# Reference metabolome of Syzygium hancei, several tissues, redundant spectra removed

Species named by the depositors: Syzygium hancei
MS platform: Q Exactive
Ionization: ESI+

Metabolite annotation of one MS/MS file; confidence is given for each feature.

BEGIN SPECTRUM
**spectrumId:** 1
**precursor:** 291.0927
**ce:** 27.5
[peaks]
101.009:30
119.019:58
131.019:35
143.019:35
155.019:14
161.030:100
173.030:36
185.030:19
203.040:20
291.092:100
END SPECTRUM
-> No annotation.

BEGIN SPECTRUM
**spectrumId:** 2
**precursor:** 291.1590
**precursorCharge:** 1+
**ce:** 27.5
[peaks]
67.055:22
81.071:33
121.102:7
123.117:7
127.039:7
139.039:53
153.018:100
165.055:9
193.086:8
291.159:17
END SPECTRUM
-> The ion is C17H23O4+.
Fragment ions: 67.055 C5H7+ | 81.071 C6H9+ | 121.102 C9H13+ | 123.117 C9H15+ | 127.039 C6H7O3+ | 139.039 C7H7O3+ | 153.018 C7H5O4+ | 165.055 C9H9O3+ | 193.086 C11H13O3+ (C6H10O lost) | 291.159 C17H23O4+ (precursor)

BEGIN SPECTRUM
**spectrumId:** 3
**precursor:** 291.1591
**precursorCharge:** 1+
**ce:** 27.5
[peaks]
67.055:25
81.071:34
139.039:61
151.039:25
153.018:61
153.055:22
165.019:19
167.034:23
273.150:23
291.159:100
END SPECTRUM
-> The ion is C17H23O4+.
Fragment ions: 67.055 C5H7+ | 81.071 C6H9+ | 139.039 C7H7O3+ | 151.039 C8H7O3+ | 153.018 C7H5O4+ | 153.055 C8H9O3+ | 165.019 C8H5O4+ | 167.034 C8H7O4+ | 273.150 C17H21O3+ (H2O lost) | 291.159 C17H23O4+ (precursor)

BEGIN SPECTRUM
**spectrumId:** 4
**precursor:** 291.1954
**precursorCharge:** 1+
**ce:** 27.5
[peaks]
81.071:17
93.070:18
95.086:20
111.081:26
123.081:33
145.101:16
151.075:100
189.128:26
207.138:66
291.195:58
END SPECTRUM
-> The ion is C18H27O3+.
Fragment ions: 81.071 C6H9+ | 93.070 C7H9+ | 95.086 C7H11+ | 111.081 C7H11O+ | 123.081 C8H11O+ | 145.101 C11H13+ | 151.075 C9H11O2+ | 189.128 C13H17O+ | 207.138 C13H19O2+ (C5H8O lost) | 291.195 C18H27O3+ (precursor)

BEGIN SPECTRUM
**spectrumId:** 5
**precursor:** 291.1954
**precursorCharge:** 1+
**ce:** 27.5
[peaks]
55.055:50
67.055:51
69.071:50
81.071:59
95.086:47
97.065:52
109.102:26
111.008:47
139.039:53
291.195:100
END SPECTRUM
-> The ion is C18H27O3+.
Fragment ions: 55.055 C4H7+ | 67.055 C5H7+ | 69.071 C5H9+ | 81.071 C6H9+ | 95.086 C7H11+ | 97.065 C6H9O+ | 109.102 C8H13+ | 111.008 C5H3O3+ | 139.039 C7H7O3+ | 291.195 C18H27O3+ (precursor)

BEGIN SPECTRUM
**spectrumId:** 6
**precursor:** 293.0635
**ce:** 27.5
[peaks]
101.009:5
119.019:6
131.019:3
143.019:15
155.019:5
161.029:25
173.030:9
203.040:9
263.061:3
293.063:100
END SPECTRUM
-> No confident match or formula.

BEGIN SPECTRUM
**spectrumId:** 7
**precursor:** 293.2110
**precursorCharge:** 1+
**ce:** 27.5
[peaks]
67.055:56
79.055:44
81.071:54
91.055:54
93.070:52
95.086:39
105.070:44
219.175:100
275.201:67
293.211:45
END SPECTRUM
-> The ion is C18H29O3+.
Fragment ions: 67.055 C5H7+ | 79.055 C6H7+ | 81.071 C6H9+ | 91.055 C7H7+ | 93.070 C7H9+ | 95.086 C7H11+ | 105.070 C8H9+ | 219.175 C15H23O+ (C3H6O2 lost) | 275.201 C18H27O2+ (H2O lost) | 293.211 C18H29O3+ (precursor)

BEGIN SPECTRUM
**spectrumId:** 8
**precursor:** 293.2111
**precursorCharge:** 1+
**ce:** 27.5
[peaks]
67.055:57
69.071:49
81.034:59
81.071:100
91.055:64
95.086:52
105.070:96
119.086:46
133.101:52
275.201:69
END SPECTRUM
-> The ion is C18H29O3+. Class: Fatty Acyls.
Fragment ions: 67.055 C5H7+ | 69.071 C5H9+ | 81.034 C5H5O+ | 81.071 C6H9+ | 91.055 C7H7+ | 95.086 C7H11+ | 105.070 C8H9+ | 119.086 C9H11+ | 133.101 C10H13+ | 275.201 C18H27O2+ (H2O lost)

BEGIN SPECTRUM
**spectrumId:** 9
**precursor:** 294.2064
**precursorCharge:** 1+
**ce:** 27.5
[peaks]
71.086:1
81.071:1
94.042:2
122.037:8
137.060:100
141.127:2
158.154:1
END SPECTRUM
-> The ion is C17H28NO3+. Class: Phenols.
Fragment ions: 137.060 C8H9O2+

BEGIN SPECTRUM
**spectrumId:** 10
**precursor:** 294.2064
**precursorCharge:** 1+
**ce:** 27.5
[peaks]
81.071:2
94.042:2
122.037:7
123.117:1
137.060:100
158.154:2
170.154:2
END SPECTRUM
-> The ion is C17H28NO3+.
Fragment ions: 137.060 C8H9O2+

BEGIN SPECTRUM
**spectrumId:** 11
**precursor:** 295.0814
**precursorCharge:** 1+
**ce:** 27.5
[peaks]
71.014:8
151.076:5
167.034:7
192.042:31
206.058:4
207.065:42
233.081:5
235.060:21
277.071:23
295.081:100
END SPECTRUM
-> C14H15O7+; most likely C14H14O7 as [M+H]+. No structure assigned.
Fragment ions: 71.014 C3H3O2+ | 151.076 C9H11O2+ | 167.034 C8H7O4+ | 192.042 C10H8O4+• | 206.058 C11H10O4+• | 207.065 C11H11O4+ (C3H4O3 lost) | 233.081 C13H13O4+ (CH2O3 lost) | 235.060 C12H11O5+ (C2H4O2 lost) | 277.071 C14H13O6+ (H2O lost) | 295.081 C14H15O7+ (precursor)
Ranked candidates for C14H14O7 [M+H]+: COc1cc(O)cc2oc(CC(O)CC(=O)O)cc(=O)c12 (in silico): 0.12 | something else: 0.88

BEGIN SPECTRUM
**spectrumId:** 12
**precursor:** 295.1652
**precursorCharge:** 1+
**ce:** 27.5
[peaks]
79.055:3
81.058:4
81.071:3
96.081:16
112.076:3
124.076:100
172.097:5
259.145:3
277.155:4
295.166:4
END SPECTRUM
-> The ion is C15H23N2O4+.
Fragment ions: 96.081 C6H10N+ | 124.076 C7H10NO+ | 172.097 C8H14NO3+ | 277.155 C15H21N2O3+ (H2O lost) | 295.166 C15H23N2O4+ (precursor)
